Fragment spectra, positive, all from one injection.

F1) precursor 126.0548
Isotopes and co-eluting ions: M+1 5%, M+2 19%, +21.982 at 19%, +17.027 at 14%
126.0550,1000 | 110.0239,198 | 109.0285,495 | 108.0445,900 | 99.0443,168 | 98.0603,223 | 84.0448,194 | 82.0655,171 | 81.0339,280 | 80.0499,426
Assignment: The ion is C6H8NO2+. Estimated probability 0.99. Retention 201 s. Energy setting: 30.
Peak formulas, by exact mass: m/z 80.0499 C5H6N+ loss of CH2O2 | m/z 81.0339 C5H5O+ loss of CH3NO | m/z 82.0655 C5H8N+ loss of CO2 | m/z 84.0448 C4H6NO+ loss of C2H2O | m/z 98.0603 C5H8NO+ loss of CO | m/z 99.0443 C5H7O2+ loss of HCN | m/z 108.0445 C6H6NO+ loss of H2O | m/z 109.0285 C6H5O2+ loss of NH3 | m/z 110.0239 C5H4NO2+ loss of CH4 | m/z 126.0550 C6H8NO2+ precursor

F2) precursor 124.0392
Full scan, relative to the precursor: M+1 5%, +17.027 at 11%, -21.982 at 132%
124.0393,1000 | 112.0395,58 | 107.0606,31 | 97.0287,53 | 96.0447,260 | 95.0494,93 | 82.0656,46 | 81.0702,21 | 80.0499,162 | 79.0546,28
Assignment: The ion is C6H6NO2+. Estimated probability 1.00. Retention 201 s. Energy setting: 30.
Peak formulas, by exact mass: m/z 80.0499 C5H6N+ loss of CO2 | m/z 96.0447 C5H6NO+ loss of CO | m/z 97.0287 C5H5O2+ loss of HCN | m/z 124.0393 C6H6NO2+ precursor
Structure candidates for C6H5NO2 [M+H]+, most likely first: nicotinic acid, O=C(O)c1cccnc1: 0.30 | something else: 0.70

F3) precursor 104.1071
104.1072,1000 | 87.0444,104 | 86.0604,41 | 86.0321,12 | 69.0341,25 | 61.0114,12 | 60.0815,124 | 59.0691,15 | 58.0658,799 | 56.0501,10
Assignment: The ion is C5H14NO+. Likely class: Organonitrogen compounds. Estimated probability 1.00. Retention 204 s. Energy setting: 30.
Peak formulas, by exact mass: m/z 58.0658 C3H8N+ loss of C2H6O | m/z 60.0815 C3H10N+ loss of C2H4O | m/z 104.1072 C5H14NO+ precursor

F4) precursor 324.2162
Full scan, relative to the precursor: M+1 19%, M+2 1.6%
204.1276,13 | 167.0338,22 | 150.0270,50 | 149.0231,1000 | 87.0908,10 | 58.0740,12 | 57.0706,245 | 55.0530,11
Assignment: Likely formula C18H26O4 ([M+NH4]+, ion C18H30NO4+). Likely class: Benzene and substituted derivatives. Estimated probability 0.96. Retention 205 s. Energy setting: 30.
Peak formulas, by exact mass: m/z 57.0706 C4H9+ | m/z 149.0231 C8H5O3+

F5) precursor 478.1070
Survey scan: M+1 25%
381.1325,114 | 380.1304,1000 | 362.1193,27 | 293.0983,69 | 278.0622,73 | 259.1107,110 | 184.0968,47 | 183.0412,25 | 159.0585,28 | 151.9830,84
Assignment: No annotation. Retention 207 s. Energy setting: 30.

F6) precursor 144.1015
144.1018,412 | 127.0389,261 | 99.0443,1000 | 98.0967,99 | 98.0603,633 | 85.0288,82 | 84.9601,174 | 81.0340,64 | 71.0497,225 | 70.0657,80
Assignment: The ion is C7H14NO2+. Estimated probability 0.99. Retention 209 s. Energy setting: 30.
Peak formulas, by exact mass: m/z 70.0657 C4H8N+ loss of C3H6O2 | m/z 71.0497 C4H7O+ loss of C3H7NO | m/z 81.0340 C5H5O+ loss of C2H9NO | m/z 85.0288 C4H5O2+ loss of C3H9N | m/z 98.0603 C5H8NO+ loss of C2H6O | m/z 98.0967 C6H12N+ loss of CH2O2 | m/z 99.0443 C5H7O2+ loss of C2H7N | m/z 144.1018 C7H14NO2+ precursor

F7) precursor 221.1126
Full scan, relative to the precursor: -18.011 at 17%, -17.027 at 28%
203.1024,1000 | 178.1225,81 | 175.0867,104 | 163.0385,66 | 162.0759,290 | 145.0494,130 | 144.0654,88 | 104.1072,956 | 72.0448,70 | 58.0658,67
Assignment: Likely formula C8H16N2O5 ([M+H]+, ion C8H17N2O5+). Estimated probability 0.85. Retention 209 s. Energy setting: 30.
Peak formulas, by exact mass: m/z 58.0658 C3H8N+ | m/z 72.0448 C3H6NO+ | m/z 104.1072 C5H14NO+ | m/z 144.0654 C6H10NO3+ loss of C2H7NO2 | m/z 145.0494 C6H9O4+ loss of C2H8N2O | m/z 162.0759 C6H12NO4+ loss of C2H5NO | m/z 203.1024 C8H15N2O4+ loss of H2O
Structure candidates for C8H16N2O5 [M+H]+, most likely first: 5-amino-2-(2,3-dihydroxypropylamino)-5-oxopentanoic acid, NC(=O)CCC(NCC(O)CO)C(=O)O: 0.08 | CC(NC(CCC(N)=O)C(=O)O)C(O)O: 0.06 | something else: 0.86

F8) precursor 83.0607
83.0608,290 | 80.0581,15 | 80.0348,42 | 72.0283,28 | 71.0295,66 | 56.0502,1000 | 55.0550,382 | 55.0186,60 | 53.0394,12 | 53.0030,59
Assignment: No confident match or formula. Retention 209 s. Energy setting: 30.

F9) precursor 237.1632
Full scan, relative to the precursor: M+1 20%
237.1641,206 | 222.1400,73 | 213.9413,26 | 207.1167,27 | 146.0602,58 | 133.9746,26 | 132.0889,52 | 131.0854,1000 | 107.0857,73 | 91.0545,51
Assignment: The ion is C18H21+. Estimated probability 0.99. Retention 210 s. Energy setting: 30.
Peak formulas, by exact mass: m/z 91.0545 C7H7+ | m/z 107.0857 C8H11+ | m/z 131.0854 C10H11+ | m/z 237.1641 C18H21+ precursor
Structure candidates, most likely first: 1,1-bis(3,5-dimethylphenyl)ethanol, Cc1cc(C)cc(C(C)(O)c2cc(C)cc(C)c2)c1 as [M+H-H2O]+: 0.08 | 4-[1-(3,4-dimethylphenyl)ethenyl]-1,2-dimethylbenzene, C=C(c1ccc(C)c(C)c1)c1ccc(C)c(C)c1 as [M+H]+: 0.05 | 1-[1-(3,5-dimethylphenyl)ethenyl]-3,5-dimethylbenzene, C=C(c1cc(C)cc(C)c1)c1cc(C)cc(C)c1 as [M+H]+: 0.04 | 1,1-bis(2,5-dimethylphenyl)ethanol, Cc1ccc(C)c(C(C)(O)c2cc(C)ccc2C)c1 as [M+H-H2O]+: 0.03 | something else: 0.80

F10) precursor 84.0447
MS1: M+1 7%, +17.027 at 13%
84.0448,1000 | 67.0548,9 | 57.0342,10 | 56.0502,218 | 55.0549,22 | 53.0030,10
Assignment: Unknown. Retention 210 s. Energy setting: 30.

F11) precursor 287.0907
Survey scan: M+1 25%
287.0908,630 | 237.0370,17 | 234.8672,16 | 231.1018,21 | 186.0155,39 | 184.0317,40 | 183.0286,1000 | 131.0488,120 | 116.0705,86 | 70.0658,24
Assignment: Likely formula C16H14O5 ([M+H]+, ion C16H15O5+). Estimated probability 0.98. Retention 213 s. Energy setting: 30.
Peak formulas, by exact mass: m/z 131.0488 C9H7O+ | m/z 183.0286 C8H7O5+ | m/z 287.0908 C16H15O5+ precursor

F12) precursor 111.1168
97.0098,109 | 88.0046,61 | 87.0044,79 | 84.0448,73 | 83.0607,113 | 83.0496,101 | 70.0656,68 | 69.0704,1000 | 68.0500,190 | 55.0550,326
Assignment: The ion is C8H15+. Estimated probability 0.92. Retention 213 s. Energy setting: 30.
Peak formulas, by exact mass: m/z 55.0550 C4H7+ loss of C4H8 | m/z 69.0704 C5H9+ loss of C3H6

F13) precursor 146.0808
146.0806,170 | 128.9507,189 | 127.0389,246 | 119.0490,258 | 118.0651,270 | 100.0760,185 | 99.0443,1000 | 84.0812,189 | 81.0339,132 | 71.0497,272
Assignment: The ion is C6H12NO3+. Estimated probability 0.98. Retention 214 s. Energy setting: 30.
Peak formulas, by exact mass: m/z 71.0497 C4H7O+ loss of C2H5NO2 | m/z 81.0339 C5H5O+ loss of CH7NO2 | m/z 84.0812 C5H10N+ loss of CH2O3 | m/z 99.0443 C5H7O2+ loss of CH5NO | m/z 100.0760 C5H10NO+ loss of CH2O2 | m/z 146.0806 C6H12NO3+ precursor

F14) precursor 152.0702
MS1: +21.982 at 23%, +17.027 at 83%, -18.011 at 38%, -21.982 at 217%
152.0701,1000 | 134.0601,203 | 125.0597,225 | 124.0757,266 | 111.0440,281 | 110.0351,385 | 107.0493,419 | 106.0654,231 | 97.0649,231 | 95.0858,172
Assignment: The ion is C8H10NO2+. Estimated probability 0.99. Retention 218 s. Energy setting: 30.
Peak formulas, by exact mass: m/z 97.0649 C6H9O+ loss of C2HNO | m/z 106.0654 C7H8N+ loss of CH2O2 | m/z 107.0493 C7H7O+ loss of CH3NO | m/z 111.0440 C6H7O2+ loss of C2H3N | m/z 124.0757 C7H10NO+ loss of CO | m/z 125.0597 C7H9O2+ loss of HCN | m/z 134.0601 C8H8NO+ loss of H2O | m/z 152.0701 C8H10NO2+ precursor
Structure candidates, most likely first: Norepinephrine, NCC(O)c1ccc(O)c(O)c1 as [M+H-H2O]+: 0.07 | 1,2,3,6-Tetrahydrophthalimide, O=C1NC(=O)C2CC=CCC12 as [M+H]+: 0.05 | 4,5,6,7-tetrahydroisoindole-1,3-dione, O=C1NC(=O)C2=C1CCCC2 as [M+H]+: 0.03 | something else: 0.85

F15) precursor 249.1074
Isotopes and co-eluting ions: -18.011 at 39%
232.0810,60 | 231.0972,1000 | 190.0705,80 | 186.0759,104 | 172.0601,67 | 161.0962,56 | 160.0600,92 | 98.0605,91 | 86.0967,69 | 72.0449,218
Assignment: Likely formula C9H16N2O6 ([M+H]+, ion C9H17N2O6+). Estimated probability 0.85. Retention 219 s. Energy setting: 30.
Peak formulas, by exact mass: m/z 72.0449 C3H6NO+ | m/z 86.0967 C5H12N+ | m/z 98.0605 C5H8NO+ | m/z 160.0600 C6H10NO4+ loss of C3H7NO2 | m/z 172.0601 C7H10NO4+ loss of C2H7NO2 | m/z 186.0759 C8H12NO4+ loss of CH5NO2 | m/z 190.0705 C7H12NO5+ loss of C2H5NO | m/z 231.0972 C9H15N2O5+ loss of H2O | m/z 232.0810 C9H14NO6+ loss of NH3

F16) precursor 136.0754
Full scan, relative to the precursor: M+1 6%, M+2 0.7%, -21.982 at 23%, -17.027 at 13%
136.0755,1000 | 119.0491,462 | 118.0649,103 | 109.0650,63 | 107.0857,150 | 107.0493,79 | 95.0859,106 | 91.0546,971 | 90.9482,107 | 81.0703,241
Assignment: The ion is C8H10NO+. Estimated probability 1.00. Retention 222 s. Energy setting: 30.
Peak formulas, by exact mass: m/z 81.0703 C6H9+ loss of C2HNO | m/z 91.0546 C7H7+ loss of CH3NO | m/z 107.0493 C7H7O+ loss of CH3N | m/z 109.0650 C7H9O+ loss of HCN | m/z 118.0649 C8H8N+ loss of H2O | m/z 119.0491 C8H7O+ loss of NH3 | m/z 136.0755 C8H10NO+ precursor

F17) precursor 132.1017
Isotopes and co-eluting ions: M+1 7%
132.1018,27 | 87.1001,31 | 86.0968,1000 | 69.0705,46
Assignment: Likely formula C6H13NO2 ([M+H]+, ion C6H14NO2+). Likely class: Carboxylic acids and derivatives. Estimated probability 0.99. Retention 223 s. Energy setting: 30.
Peak formulas, by exact mass: m/z 69.0705 C5H9+ loss of CH5NO2 | m/z 86.0968 C5H12N+ loss of CH2O2 | m/z 132.1018 C6H14NO2+ precursor
Structure candidates for C6H13NO2 [M+H]+, most likely first: Isoleucine, CCC(C)C(N)C(=O)O: 0.42 | something else: 0.58

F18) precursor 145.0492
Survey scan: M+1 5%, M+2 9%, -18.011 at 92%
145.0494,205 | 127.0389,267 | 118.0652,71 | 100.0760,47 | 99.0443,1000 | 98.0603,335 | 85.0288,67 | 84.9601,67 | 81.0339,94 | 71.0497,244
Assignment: The ion is C6H9O4+. Estimated probability 1.00. Retention 223 s. Energy setting: 30.
Peak formulas, by exact mass: m/z 71.0497 C4H7O+ loss of C2H2O3 | m/z 81.0339 C5H5O+ loss of CH2O2 + H2O | m/z 85.0288 C4H5O2+ loss of C2H4O2 | m/z 99.0443 C5H7O2+ loss of CH2O2 | m/z 127.0389 C6H7O3+ loss of H2O | m/z 145.0494 C6H9O4+ precursor

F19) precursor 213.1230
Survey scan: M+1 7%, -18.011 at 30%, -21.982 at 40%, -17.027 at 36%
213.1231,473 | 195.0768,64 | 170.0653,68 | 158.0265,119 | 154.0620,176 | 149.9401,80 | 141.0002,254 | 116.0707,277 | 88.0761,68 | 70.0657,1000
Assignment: Likely formula C10H16N2O3 ([M+H]+, ion C10H17N2O3+). Likely class: Carboxylic acids and derivatives. Estimated probability 0.96. Retention 223 s. Energy setting: 30.
Peak formulas, by exact mass: m/z 70.0657 C4H8N+ | m/z 88.0761 C4H10NO+ | m/z 116.0707 C5H10NO2+ loss of C5H7NO | m/z 154.0620 C8H10O3+• | m/z 213.1231 C10H17N2O3+ precursor
Structure candidates for C10H16N2O3 [M+H]+, most likely first: Pro-Pro, O=C(O)C1CCCN1C(=O)C1CCCN1: 0.24 | 1-(2-aminopent-4-enoyl)pyrrolidine-2-carboxylic acid, C=CCC(N)C(=O)N1CCCC1C(=O)O: 0.06 | something else: 0.70

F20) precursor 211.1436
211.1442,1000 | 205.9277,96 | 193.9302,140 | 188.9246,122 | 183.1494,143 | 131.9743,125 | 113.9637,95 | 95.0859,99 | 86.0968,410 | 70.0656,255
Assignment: The ion is C11H19N2O2+. Likely class: Carboxylic acids and derivatives. Estimated probability 0.99. Retention 224 s. Energy setting: 30.
Peak formulas, by exact mass: m/z 70.0656 C4H8N+ | m/z 86.0968 C5H12N+ | m/z 95.0859 C7H11+ | m/z 183.1494 C10H19N2O+ loss of CO | m/z 211.1442 C11H19N2O2+ precursor

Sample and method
Sample origin: Mus musculus
Mass spectrometer: Thermo Q Exactive Orbitrap
Time: day 21 after surgery
Method: positive mode
Treatment: sham surgery
Strain: C57BL/6
Material: kidney
Data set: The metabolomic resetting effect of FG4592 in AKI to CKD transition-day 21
